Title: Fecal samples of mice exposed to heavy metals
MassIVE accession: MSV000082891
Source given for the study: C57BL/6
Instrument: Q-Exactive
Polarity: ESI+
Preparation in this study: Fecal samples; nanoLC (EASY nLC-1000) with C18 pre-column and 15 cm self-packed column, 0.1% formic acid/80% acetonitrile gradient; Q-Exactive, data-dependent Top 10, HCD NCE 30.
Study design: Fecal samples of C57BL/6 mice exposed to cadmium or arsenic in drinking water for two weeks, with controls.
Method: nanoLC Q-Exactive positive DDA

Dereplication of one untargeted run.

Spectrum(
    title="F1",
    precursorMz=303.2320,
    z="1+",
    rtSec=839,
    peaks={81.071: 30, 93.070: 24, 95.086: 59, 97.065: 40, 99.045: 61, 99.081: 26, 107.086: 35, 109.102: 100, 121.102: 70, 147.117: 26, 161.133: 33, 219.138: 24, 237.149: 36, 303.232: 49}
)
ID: The ion is C20H31O2+. Estimated probability 1.00.
Peaks:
81.071 C6H9+
93.070 C7H9+
95.086 C7H11+
97.065 C6H9O+
99.045 C5H7O2+
99.081 C6H11O+
107.086 C8H11+
109.102 C8H13+
121.102 C9H13+
147.117 C11H15+
161.133 C12H17+
219.138 C14H19O2+ (loss of C6H12)
303.232 precursor

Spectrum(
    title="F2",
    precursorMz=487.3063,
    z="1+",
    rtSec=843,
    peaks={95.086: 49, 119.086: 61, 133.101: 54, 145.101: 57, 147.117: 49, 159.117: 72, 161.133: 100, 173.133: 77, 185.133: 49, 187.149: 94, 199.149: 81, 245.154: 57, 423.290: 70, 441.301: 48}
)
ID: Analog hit: ilexgeninA | CC1CCC2(C(=O)O)CCC3(C)C(=CCC4C5(C)CCC(O)C(C)(C(=O)O)C5CCC43C)C2C1(C)O | [M+H]+ | delta -16.0313 | -CH4. Formula C29H42O6, [M+H]+. The scaffold is a hypothesis.
Peaks:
95.086 C7H11+
119.086 C9H11+
133.101 C10H13+
145.101 C11H13+
147.117 C11H15+
159.117 C12H15+
161.133 C12H17+
173.133 C13H17+
185.133 C14H17+
187.149 C14H19+
199.149 C15H19+
423.290 C28H39O3+ (loss of CH2O2 + H2O)

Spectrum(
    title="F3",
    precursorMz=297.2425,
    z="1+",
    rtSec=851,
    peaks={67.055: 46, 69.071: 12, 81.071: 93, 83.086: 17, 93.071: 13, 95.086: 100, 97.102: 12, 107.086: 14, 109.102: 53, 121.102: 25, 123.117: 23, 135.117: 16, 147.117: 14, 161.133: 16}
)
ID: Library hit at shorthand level: FA 18:2;O | C18H32O3 | [M+H]+. Class: fatty acid.
Peaks:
67.055 C5H7+
69.071 C5H9+
81.071 C6H9+
83.086 C6H11+
93.071 C7H9+
95.086 C7H11+
97.102 C7H13+
107.086 C8H11+
109.102 C8H13+
121.102 C9H13+
123.117 C9H15+
135.117 C10H15+
147.117 C11H15+
161.133 C12H17+

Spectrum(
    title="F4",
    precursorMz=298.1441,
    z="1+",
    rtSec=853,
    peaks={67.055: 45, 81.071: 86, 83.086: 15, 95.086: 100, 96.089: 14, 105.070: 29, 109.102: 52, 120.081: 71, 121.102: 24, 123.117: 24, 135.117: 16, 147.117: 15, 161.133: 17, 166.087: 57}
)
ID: FA 9:4 amide of phenylalanine, C18H19NO3, [M+H]+ (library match). Belongs to N-acyl amide.
Peaks:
67.055 C5H7+
81.071 C6H9+
83.086 C6H11+
95.086 C7H11+
105.070 C8H9+
109.102 C8H13+
120.081 C8H10N+
121.102 C9H13+
123.117 C9H15+
135.117 C10H15+
147.117 C11H15+
161.133 C12H17+
166.087 C9H12NO2+

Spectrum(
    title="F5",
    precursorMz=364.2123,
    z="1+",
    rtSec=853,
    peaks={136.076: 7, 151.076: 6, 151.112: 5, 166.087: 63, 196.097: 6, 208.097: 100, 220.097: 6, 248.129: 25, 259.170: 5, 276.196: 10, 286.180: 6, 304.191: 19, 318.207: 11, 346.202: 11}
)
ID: Likely formula C20H29NO5 ([M+H]+, ion C20H30NO5+). Estimated probability 0.90.
Peaks:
136.076 C8H10NO+
151.076 C9H11O2+
151.112 C10H15O+
166.087 C9H12NO2+
196.097 C10H14NO3+
208.097 C11H14NO3+
220.097 C12H14NO3+
248.129 C14H18NO3+
259.170 C17H23O2+
276.196 C17H26NO2+ (loss of C3H4O3)
286.180 C18H24NO2+ (loss of C2H6O3)
304.191 C18H26NO3+ (loss of C2H4O2)
318.207 C19H28NO3+ (loss of CH2O2)
346.202 C20H28NO4+ (loss of H2O)

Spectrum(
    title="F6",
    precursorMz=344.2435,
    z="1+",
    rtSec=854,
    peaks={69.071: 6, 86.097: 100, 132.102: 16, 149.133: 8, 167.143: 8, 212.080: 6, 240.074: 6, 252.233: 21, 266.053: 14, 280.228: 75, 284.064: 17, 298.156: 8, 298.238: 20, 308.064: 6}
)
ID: Likely formula C18H33NO5 ([M+H]+, ion C18H34NO5+). Likely class: Carboxylic acids and derivatives. Estimated probability 0.96.
Possible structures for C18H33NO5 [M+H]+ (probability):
CC(C)CC(NC(=O)CCCCCCCCCCC(=O)O)C(=O)O (in silico) (0.08)
CCC(C)C(NC(=O)CCCCCCCCCCC(=O)O)C(=O)O (in silico) (0.04)
none of these (0.88)
Peaks:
69.071 C5H9+
86.097 C5H12N+
132.102 C6H14NO2+
149.133 C11H17+
167.143 C11H19O+
252.233 C16H30NO+ (loss of C2H4O4)
280.228 C17H30NO2+ (loss of CH2O2 + H2O)
298.238 C17H32NO3+ (loss of CH2O2)

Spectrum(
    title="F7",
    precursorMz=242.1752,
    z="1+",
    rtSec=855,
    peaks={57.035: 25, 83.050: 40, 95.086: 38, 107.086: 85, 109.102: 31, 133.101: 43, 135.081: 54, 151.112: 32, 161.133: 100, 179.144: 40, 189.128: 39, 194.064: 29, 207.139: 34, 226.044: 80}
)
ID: The ion is C13H24NO3+. Possibly formed in the source. Estimated probability 1.00.
Peaks:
57.035 C3H5O+
83.050 C5H7O+
95.086 C7H11+
107.086 C8H11+
109.102 C8H13+
133.101 C10H13+
151.112 C10H15O+ (loss of C3H9NO2)
161.133 C12H17+ (loss of CH7NO3)
179.144 C12H19O+ (loss of CH5NO2)
189.128 C13H17O+ (loss of 2 H2O + NH3)
207.139 C13H19O2+ (loss of H2O + NH3)

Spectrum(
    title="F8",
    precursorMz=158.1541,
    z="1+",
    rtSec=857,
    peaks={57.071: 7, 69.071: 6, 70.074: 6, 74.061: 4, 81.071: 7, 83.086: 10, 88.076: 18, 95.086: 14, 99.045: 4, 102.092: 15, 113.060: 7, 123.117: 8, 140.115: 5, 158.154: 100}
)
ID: The ion is C9H20NO+. Estimated probability 0.97.
Peaks:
57.071 C4H9+
69.071 C5H9+ (loss of C4H11NO)
74.061 C3H8NO+ (loss of C6H12)
81.071 C6H9+ (loss of C3H11NO)
83.086 C6H11+ (loss of C3H9NO)
88.076 C4H10NO+ (loss of C5H10)
95.086 C7H11+ (loss of C2H9NO)
102.092 C5H12NO+ (loss of C4H8)
123.117 C9H15+ (loss of H2O + NH3)
158.154 precursor

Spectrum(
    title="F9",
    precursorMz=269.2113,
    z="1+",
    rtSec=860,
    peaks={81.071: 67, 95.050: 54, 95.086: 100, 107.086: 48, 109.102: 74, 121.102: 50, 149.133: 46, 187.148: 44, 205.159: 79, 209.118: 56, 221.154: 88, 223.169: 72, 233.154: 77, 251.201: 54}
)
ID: The ion is C16H29O3+. Estimated probability 0.95.
Peaks:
81.071 C6H9+
95.050 C6H7O+
95.086 C7H11+
107.086 C8H11+
109.102 C8H13+
121.102 C9H13+
149.133 C11H17+
187.148 C14H19+ (loss of C2H10O3)
205.159 C14H21O+ (loss of C2H8O2)
221.154 C14H21O2+ (loss of C2H8O)
223.169 C14H23O2+ (loss of C2H6O)
251.201 C16H27O2+ (loss of H2O)

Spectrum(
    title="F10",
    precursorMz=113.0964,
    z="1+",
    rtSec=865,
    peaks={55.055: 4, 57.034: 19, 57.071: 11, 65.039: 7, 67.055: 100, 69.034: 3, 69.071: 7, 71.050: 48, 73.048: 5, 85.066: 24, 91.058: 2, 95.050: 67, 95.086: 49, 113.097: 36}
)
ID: The ion is C7H13O+. Estimated probability 1.00.
Peaks:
55.055 C4H7+ (loss of C3H6O)
57.034 C3H5O+ (loss of C4H8)
57.071 C4H9+ (loss of C3H4O)
65.039 C5H5+ (loss of C2H8O)
67.055 C5H7+ (loss of C2H6O)
69.071 C5H9+ (loss of C2H4O)
71.050 C4H7O+ (loss of C3H6)
85.066 C5H9O+ (loss of C2H4)
95.086 C7H11+ (loss of H2O)
113.097 precursor

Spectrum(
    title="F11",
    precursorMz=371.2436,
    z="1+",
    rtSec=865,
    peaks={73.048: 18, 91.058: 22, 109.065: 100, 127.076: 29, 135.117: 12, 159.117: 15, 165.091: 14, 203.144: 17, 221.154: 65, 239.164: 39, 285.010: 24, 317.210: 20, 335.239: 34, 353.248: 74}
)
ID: The ion is C20H35O6+. This ion alone may not settle the call. Estimated probability 0.92.
Peaks:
109.065 C7H9O+
127.076 C7H11O2+
135.117 C10H15+
159.117 C12H15+
165.091 C10H13O2+
203.144 C14H19O+
221.154 C14H21O2+

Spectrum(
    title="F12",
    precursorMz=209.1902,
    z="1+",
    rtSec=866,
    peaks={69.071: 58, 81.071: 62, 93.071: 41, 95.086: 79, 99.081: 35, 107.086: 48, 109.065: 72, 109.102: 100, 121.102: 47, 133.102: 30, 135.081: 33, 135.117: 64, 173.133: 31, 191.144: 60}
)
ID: The ion is C14H25O+. Estimated probability 1.00.
Peaks:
69.071 C5H9+
81.071 C6H9+
93.071 C7H9+
95.086 C7H11+
99.081 C6H11O+
107.086 C8H11+
109.065 C7H9O+
109.102 C8H13+
121.102 C9H13+ (loss of C5H12O)
135.117 C10H15+ (loss of C4H10O)

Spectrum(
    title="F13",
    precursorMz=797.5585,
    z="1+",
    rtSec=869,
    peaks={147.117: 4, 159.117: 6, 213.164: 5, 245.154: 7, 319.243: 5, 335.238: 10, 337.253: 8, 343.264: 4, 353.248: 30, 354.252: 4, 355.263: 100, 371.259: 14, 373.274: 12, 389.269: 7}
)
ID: Not annotated.

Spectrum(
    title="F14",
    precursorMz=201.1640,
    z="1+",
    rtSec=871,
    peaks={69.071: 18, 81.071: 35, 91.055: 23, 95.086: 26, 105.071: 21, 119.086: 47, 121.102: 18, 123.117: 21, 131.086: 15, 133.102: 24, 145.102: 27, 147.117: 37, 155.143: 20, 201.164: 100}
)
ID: The ion is C15H21+. Estimated probability 1.00.
Peaks:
69.071 C5H9+
81.071 C6H9+
91.055 C7H7+
95.086 C7H11+
105.071 C8H9+ (loss of C7H12)
119.086 C9H11+ (loss of C6H10)
121.102 C9H13+ (loss of C6H8)
123.117 C9H15+ (loss of C6H6)
131.086 C10H11+ (loss of C5H10)
133.102 C10H13+ (loss of C5H8)
145.102 C11H13+ (loss of C4H8)
147.117 C11H15+ (loss of C4H6)
201.164 precursor

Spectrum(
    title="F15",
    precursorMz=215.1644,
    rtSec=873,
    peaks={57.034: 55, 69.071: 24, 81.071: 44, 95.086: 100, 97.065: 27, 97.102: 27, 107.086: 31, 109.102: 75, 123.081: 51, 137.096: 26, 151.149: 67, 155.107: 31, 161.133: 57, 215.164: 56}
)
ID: Unassigned.

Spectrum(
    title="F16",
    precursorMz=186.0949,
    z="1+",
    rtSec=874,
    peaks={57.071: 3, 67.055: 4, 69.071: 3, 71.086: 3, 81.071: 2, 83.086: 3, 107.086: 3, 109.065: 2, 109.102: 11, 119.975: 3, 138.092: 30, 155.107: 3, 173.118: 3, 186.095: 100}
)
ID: The ion is C9H16NOS+. Estimated probability 0.97.
Peaks:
57.071 C4H9+
67.055 C5H7+
69.071 C5H9+
71.086 C5H11+
81.071 C6H9+
83.086 C6H11+
107.086 C8H11+ (loss of CH5NOS)
109.065 C7H9O+ (loss of C2H7NS)
109.102 C8H13+ (loss of CH3NOS)
138.092 C8H12NO+ (loss of CH4S)
186.095 precursor

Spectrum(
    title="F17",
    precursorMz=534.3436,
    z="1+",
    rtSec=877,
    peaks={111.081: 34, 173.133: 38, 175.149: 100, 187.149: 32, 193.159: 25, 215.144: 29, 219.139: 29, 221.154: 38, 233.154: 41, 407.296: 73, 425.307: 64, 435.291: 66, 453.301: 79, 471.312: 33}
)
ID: Likely formula C30H44O7 ([M+NH4]+, ion C30H48NO7+). Estimated probability 0.97.
Peaks:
111.081 C7H11O+
173.133 C13H17+
175.149 C13H19+
187.149 C14H19+
193.159 C13H21O+
215.144 C15H19O+
219.139 C14H19O2+
221.154 C14H21O2+
233.154 C15H21O2+
407.296 C28H39O2+
425.307 C28H41O3+
435.291 C29H39O3+ (loss of CH9NO4)
453.301 C29H41O4+ (loss of CH7NO3)
471.312 C29H43O5+ (loss of CH5NO2)

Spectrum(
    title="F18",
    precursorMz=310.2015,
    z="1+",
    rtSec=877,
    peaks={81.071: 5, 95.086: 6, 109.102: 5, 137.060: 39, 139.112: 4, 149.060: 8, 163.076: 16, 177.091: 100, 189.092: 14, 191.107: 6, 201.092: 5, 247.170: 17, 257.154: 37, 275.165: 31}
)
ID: Likely formula C17H24O4 ([M+NH4]+, ion C17H28NO4+). Estimated probability 0.99.
Possible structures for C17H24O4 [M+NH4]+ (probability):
Cc1cc(O)cc2c1OC(C)(CCCC(C)C(=O)O)CC2 (0.28)
Cc1cc(O)cc2c1OC(C)(CCC=C(CO)CO)CC2 (0.06)
CCC(CC1(C)CCc2cc(O)c(C)c(C)c2O1)C(=O)O (0.05)
Cc1c(O)cc2c(c1C)OC(C)(CCCCC(=O)O)CC2 (0.03)
none of these (0.58)
Peaks:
81.071 C6H9+
95.086 C7H11+
109.102 C8H13+
137.060 C8H9O2+
139.112 C9H15O+
149.060 C9H9O2+
163.076 C10H11O2+
177.091 C11H13O2+
191.107 C12H15O2+
247.170 C16H23O2+ (loss of CH5NO2)
257.154 C17H21O2+ (loss of 2 H2O + NH3)
275.165 C17H23O3+ (loss of H2O + NH3)

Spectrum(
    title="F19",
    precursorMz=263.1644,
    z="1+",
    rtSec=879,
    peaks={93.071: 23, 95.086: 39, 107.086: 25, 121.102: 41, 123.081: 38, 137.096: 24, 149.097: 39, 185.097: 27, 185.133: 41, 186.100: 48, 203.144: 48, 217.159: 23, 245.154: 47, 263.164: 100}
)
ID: The ion is C16H23O3+. Estimated probability 1.00.
Peaks:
93.071 C7H9+
95.086 C7H11+
107.086 C8H11+
121.102 C9H13+
123.081 C8H11O+
137.096 C9H13O+
149.097 C10H13O+
185.097 C13H13O+ (loss of C3H10O2)
185.133 C14H17+ (loss of C2H6O3)
203.144 C14H19O+ (loss of C2H4O2)
217.159 C15H21O+ (loss of CH2O2)
245.154 C16H21O2+ (loss of H2O)
263.164 precursor

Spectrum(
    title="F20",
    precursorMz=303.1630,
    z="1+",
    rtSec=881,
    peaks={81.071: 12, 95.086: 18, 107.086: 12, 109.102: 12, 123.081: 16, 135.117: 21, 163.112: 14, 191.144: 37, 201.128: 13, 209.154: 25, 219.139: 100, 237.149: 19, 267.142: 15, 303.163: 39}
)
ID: Tentative composition C15H27O4S+. Estimated probability 0.69.
Peaks:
81.071 C6H9+
95.086 C7H11+
107.086 C8H11+
109.102 C8H13+
123.081 C8H11O+
135.117 C10H15+
163.112 C11H15O+
191.144 C13H19O+
201.128 C14H17O+
209.154 C13H21O2+ (loss of C2H6O2S)
219.139 C14H19O2+ (loss of CH8O2S)
237.149 C14H21O3+ (loss of CH6OS)
267.142 C15H23O2S+ (loss of 2 H2O)
303.163 precursor

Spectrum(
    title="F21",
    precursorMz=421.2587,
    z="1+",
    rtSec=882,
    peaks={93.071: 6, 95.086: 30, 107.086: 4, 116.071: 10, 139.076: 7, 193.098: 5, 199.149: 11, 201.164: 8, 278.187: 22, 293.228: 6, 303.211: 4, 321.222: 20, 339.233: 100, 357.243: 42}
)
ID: Likely formula C24H36O6 ([M+H]+, ion C24H37O6+). Likely class: Steroids and steroid derivatives. Estimated probability 0.87.
Peaks:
93.071 C7H9+
95.086 C7H11+
107.086 C8H11+
139.076 C8H11O2+
199.149 C15H19+
201.164 C15H21+
293.228 C22H29+
303.211 C23H27+
321.222 C23H29O+
339.233 C23H31O2+ (loss of CH6O4)
357.243 C23H33O3+ (loss of CH2O2 + H2O)

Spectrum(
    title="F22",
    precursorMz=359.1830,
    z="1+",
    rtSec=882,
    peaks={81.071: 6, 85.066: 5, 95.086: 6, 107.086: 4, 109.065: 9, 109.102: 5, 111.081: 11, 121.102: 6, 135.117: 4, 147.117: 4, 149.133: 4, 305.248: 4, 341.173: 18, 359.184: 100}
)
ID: Likely formula C19H28O5 ([M+Na]+, ion C19H28NaO5+). Estimated probability 0.92.
Peaks:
81.071 C6H9+
85.066 C5H9O+
95.086 C7H11+
107.086 C8H11+
109.065 C7H9O+
109.102 C8H13+
111.081 C7H11O+
121.102 C9H13+
135.117 C10H15+
147.117 C11H15+
149.133 C11H17+
341.173 C19H26NaO4+ (loss of H2O)
359.184 precursor

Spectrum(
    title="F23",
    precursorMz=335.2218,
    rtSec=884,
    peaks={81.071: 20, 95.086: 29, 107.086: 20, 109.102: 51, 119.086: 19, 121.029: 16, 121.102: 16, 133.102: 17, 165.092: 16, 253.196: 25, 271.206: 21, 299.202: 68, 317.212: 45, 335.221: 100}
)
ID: Unknown.

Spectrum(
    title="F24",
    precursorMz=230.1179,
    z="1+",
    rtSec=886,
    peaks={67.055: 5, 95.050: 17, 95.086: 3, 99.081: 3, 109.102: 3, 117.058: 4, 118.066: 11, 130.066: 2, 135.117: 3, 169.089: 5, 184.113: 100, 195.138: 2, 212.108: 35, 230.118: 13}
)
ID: Likely formula C14H15NO2 ([M+H]+, ion C14H16NO2+). Likely class: Indoles and derivatives. Estimated probability 1.00.
Possible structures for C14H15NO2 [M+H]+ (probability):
CC1(C)CC1(C(=O)O)c1c[nH]c2ccccc12 (0.07)
CC1(C)CC1(C(=O)O)c1cc2ccccc2[nH]1 (0.04)
none of these (0.89)
Peaks:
67.055 C5H7+
95.050 C6H7O+
118.066 C8H8N+
184.113 C13H14N+ (loss of CH2O2)
212.108 C14H14NO+ (loss of H2O)
230.118 precursor

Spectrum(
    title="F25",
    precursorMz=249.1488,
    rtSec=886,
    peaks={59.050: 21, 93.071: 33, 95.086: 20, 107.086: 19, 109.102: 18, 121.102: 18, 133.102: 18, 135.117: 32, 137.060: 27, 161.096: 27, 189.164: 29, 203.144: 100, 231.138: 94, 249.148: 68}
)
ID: Not annotated.

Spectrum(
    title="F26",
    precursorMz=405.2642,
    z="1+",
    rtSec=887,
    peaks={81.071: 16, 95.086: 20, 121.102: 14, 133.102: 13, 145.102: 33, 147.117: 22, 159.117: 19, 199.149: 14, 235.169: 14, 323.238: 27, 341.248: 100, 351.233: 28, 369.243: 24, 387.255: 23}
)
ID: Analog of Dehydrocholic acid (CC(CCC(=O)O)C1CCC2C3C(=O)CC4CC(=O)CCC4(C)C3CC(=O)C12C); mass difference +2.0157, +H2. So [M+H]+ of C24H36O5. Treat the relationship as a lead only.
Peaks:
81.071 C6H9+
95.086 C7H11+
121.102 C9H13+
133.102 C10H13+
145.102 C11H13+
147.117 C11H15+
159.117 C12H15+
199.149 C15H19+
323.238 C23H31O+ (loss of CH6O4)
341.248 C23H33O2+ (loss of CH2O2 + H2O)
351.233 C24H31O2+ (loss of 3 H2O)
369.243 C24H33O3+ (loss of 2 H2O)
387.255 C24H35O4+ (loss of H2O)

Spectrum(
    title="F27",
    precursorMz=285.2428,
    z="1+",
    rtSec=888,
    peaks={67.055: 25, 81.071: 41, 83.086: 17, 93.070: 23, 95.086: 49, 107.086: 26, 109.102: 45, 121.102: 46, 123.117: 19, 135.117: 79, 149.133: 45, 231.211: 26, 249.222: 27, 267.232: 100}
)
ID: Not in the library, but it fragments like FA 18:1 offset by +1.9793 = +O -CH2. Likely C17H32O3, observed as [M+H]+. The link is tentative.
Peaks:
67.055 C5H7+
81.071 C6H9+
83.086 C6H11+
93.070 C7H9+
95.086 C7H11+
107.086 C8H11+
109.102 C8H13+
121.102 C9H13+
123.117 C9H15+
135.117 C10H15+
149.133 C11H17+
249.222 C17H29O+ (loss of 2 H2O)
267.232 C17H31O2+ (loss of H2O)

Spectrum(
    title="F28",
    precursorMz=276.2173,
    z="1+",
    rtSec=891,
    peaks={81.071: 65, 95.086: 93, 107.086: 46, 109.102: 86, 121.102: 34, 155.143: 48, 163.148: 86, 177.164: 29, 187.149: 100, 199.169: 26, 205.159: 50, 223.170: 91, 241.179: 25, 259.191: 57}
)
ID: Likely formula C14H26O4 ([M+NH4]+, ion C14H30NO4+). Estimated probability 0.98.
Possible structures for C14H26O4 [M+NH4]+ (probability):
Tetradecanedioic acid, O=C(O)CCCCCCCCCCCCC(=O)O (0.06)
12-acetyloxydodecanoic acid, CC(=O)OCCCCCCCCCCCC(=O)O (0.04)
11-acetyloxydodecanoic acid, CC(=O)OC(C)CCCCCCCCCC(=O)O (0.03)
4-hydroxy-6-[(6R)-6-hydroxynonyl]oxan-2-one, CCCC(O)CCCCCC1CC(O)CC(=O)O1 (0.03)
none of these (0.84)
Peaks:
81.071 C6H9+
95.086 C7H11+
107.086 C8H11+
109.102 C8H13+
121.102 C9H13+
155.143 C10H19O+
163.148 C12H19+
177.164 C13H21+ (loss of CH9NO4)
187.149 C14H19+ (loss of H11NO4)
199.169 C12H23O2+ (loss of C2H7NO2)
205.159 C14H21O+ (loss of H9NO3)
223.170 C14H23O2+ (loss of 2 H2O + NH3)
259.191 C14H27O4+ (loss of NH3)

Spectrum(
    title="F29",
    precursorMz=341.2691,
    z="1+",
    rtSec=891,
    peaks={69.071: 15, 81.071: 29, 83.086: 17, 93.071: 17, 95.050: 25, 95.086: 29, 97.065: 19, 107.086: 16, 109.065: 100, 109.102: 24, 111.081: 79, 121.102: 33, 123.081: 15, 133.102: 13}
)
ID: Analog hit: methyl (2E,4E,8E)-7,13-dihydroxy-4,8,12-trimethyltetradeca-2,4,8-trienoate | COC(=O)C=CC(C)=CCC(O)C(C)=CCCC(C)C(C)O | [M+H]+ | delta +30.0470 | +C2H6. That gives C20H36O4 ([M+H]+). The scaffold is a hypothesis.
Peaks:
69.071 C5H9+
81.071 C6H9+
83.086 C6H11+
93.071 C7H9+
95.050 C6H7O+
95.086 C7H11+
97.065 C6H9O+
107.086 C8H11+
109.065 C7H9O+
109.102 C8H13+
111.081 C7H11O+
121.102 C9H13+
123.081 C8H11O+
133.102 C10H13+

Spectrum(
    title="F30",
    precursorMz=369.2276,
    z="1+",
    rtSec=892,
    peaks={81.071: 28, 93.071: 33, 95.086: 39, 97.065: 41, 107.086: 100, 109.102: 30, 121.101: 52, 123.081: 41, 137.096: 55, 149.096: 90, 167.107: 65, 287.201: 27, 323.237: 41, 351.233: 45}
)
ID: The ion is C20H33O6+. Estimated probability 0.95.
Peaks:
81.071 C6H9+
93.071 C7H9+
95.086 C7H11+
97.065 C6H9O+
107.086 C8H11+
109.102 C8H13+
121.101 C9H13+
123.081 C8H11O+
137.096 C9H13O+
149.096 C10H13O+
167.107 C10H15O2+
287.201 C19H27O2+ (loss of CH6O4)

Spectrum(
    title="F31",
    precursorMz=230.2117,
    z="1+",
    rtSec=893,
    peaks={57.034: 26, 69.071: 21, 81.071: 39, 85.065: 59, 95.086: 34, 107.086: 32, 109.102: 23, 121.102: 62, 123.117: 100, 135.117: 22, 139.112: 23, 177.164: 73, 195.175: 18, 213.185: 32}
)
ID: The ion is C13H28NO2+. Estimated probability 1.00.
Peaks:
57.034 C3H5O+
69.071 C5H9+
81.071 C6H9+
85.065 C5H9O+
95.086 C7H11+
107.086 C8H11+
109.102 C8H13+
121.102 C9H13+
123.117 C9H15+
135.117 C10H15+ (loss of C3H13NO2)
177.164 C13H21+ (loss of 2 H2O + NH3)
195.175 C13H23O+ (loss of H2O + NH3)
213.185 C13H25O2+ (loss of NH3)

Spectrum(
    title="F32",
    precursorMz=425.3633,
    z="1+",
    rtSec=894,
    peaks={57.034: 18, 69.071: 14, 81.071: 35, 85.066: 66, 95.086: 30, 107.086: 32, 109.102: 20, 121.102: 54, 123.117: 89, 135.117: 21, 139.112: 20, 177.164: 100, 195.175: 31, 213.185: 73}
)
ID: The ion is C26H49O4+. Estimated probability 1.00.
Peaks:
57.034 C3H5O+
69.071 C5H9+
81.071 C6H9+
85.066 C5H9O+
95.086 C7H11+
107.086 C8H11+
109.102 C8H13+
121.102 C9H13+
123.117 C9H15+
135.117 C10H15+
139.112 C9H15O+
177.164 C13H21+
195.175 C13H23O+
213.185 C13H25O2+

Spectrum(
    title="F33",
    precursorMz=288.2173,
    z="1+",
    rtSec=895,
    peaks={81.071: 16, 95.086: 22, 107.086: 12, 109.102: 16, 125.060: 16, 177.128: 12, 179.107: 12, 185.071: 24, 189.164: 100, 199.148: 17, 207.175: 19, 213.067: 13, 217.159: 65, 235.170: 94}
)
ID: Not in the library, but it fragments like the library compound (NC(CCCCCC(=O)O)CCCCC(=O)O) offset by +42.0470 = +C3H6. That gives C15H29NO4 ([M+H]+). Treat the relationship as a lead only.
Peaks:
81.071 C6H9+
95.086 C7H11+
107.086 C8H11+
109.102 C8H13+
189.164 C14H21+ (loss of CH9NO4)
199.148 C15H19+ (loss of H11NO4)
207.175 C14H23O+ (loss of CH7NO3)
217.159 C15H21O+ (loss of H9NO3)
235.170 C15H23O2+ (loss of 2 H2O + NH3)
